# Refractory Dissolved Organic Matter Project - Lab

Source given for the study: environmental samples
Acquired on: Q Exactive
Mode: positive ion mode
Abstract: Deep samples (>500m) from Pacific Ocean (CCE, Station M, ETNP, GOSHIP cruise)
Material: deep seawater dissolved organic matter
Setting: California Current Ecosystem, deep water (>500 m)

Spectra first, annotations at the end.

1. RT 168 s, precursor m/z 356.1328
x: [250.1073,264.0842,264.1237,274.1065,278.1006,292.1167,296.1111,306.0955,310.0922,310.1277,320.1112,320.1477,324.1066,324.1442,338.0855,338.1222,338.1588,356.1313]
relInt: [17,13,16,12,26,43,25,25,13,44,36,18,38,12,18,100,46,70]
annotation: [null,null,null,"C15H16NO4+ loss of CH6O4","C14H16NO5+ loss of C2H6O3","C15H18NO5+ loss of CH2O2 + H2O","C14H18NO6+ loss of C2H4O2","C15H16NO6+ loss of CH6O2",null,"C15H20NO6+ loss of CH2O2","C16H18NO6+ loss of 2 H2O",null,"C15H18NO7+ loss of CH4O",null,null,"C16H20NO7+ loss of H2O",null,"C16H22NO8+ precursor"]
2. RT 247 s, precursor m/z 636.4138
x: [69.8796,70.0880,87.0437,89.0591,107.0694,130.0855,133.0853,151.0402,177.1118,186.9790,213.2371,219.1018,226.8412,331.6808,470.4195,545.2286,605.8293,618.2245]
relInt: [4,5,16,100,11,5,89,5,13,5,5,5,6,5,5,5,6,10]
annotation: [null,null,"C4H7O2+","C4H9O2+","C4H11O3+",null,"C6H13O3+",null,"C8H17O4+",null,null,null,null,null,null,null,null,null]
3. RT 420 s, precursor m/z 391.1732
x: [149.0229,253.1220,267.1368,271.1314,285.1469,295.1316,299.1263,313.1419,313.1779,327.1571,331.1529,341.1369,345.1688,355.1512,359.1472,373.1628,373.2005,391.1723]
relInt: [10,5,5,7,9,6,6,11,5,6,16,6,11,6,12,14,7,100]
annotation: ["C8H5O3+","C17H17O2+","C18H19O2+","C17H19O3+","C18H21O3+","C19H19O3+ loss of C2H8O4","C18H19O4+ loss of C3H8O3","C19H21O4+ loss of C2H6O3","C20H25O3+ loss of CH2O4","C20H23O4+ loss of CH2O2 + H2O","C19H23O5+ loss of C2H4O2","C20H21O5+ loss of CH6O2","C20H25O5+ loss of CH2O2",null,"C20H23O6+ loss of CH4O","C21H25O6+ loss of H2O",null,"C21H27O7+ precursor"]
4. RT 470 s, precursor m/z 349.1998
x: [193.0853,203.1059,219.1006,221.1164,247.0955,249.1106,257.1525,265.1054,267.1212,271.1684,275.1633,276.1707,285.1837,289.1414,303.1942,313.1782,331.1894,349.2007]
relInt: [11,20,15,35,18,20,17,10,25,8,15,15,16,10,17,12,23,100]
annotation: ["C11H13O3+","C13H15O2+","C13H15O3+","C13H17O3+","C14H15O4+","C14H17O4+","C17H21O2+ loss of C3H8O3","C14H17O5+ loss of C6H12","C14H19O5+ loss of C6H10","C18H23O2+ loss of C2H6O3","C17H23O3+ loss of C3H6O2","C17H24O3+•","C19H25O2+ loss of CH2O2 + H2O","C17H21O4+ loss of C3H8O","C19H27O3+ loss of CH2O2","C20H25O3+ loss of 2 H2O","C20H27O4+ loss of H2O","C20H29O5+ precursor"]
5. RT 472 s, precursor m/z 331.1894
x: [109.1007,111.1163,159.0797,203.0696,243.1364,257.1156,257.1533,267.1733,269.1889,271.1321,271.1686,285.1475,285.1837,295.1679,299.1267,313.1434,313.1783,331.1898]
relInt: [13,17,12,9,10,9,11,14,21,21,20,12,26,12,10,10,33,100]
annotation: ["C8H13+","C8H15+","C11H11O+","C12H11O3+","C16H19O2+ loss of C4H8O2","C16H17O3+ loss of C4H10O","C17H21O2+ loss of C3H6O2","C19H23O+ loss of CH2O2 + H2O","C19H25O+ loss of CH2O3","C17H19O3+ loss of C3H8O","C18H23O2+ loss of C2H4O2","C18H21O3+ loss of C2H6O","C19H25O2+ loss of CH2O2","C20H23O2+ loss of 2 H2O",null,null,"C20H25O3+ loss of H2O","C20H27O4+ precursor"]

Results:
1 (356.1328): Ion C16H22NO8+, likely [M+H]+ of C16H21NO8; structure open.
2 (636.4138): Ion C28H62NO14+, likely [M+NH4]+ of C28H58O14; structure open. Likely class: Organooxygen compounds.
Chance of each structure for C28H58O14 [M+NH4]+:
CCOCCOCCOCCOCCOCCOCCOCCOCCOCCOCCOCCOCCOCCO, p=19%
OCCOCCOCCOCCOCCOCCOCCCCOCCOCCOCCOCCOCCOCCO (in silico), p=13%
not listed, p=68%
3 (391.1732): Ion C21H27O7+, likely [M+H]+ of C21H26O7; structure open.
4 (349.1998): Ion C20H29O5+, likely [M+H]+ of C20H28O5; structure open.
5 (331.1894): Ion formula C20H27O4+; adduct and structure open.
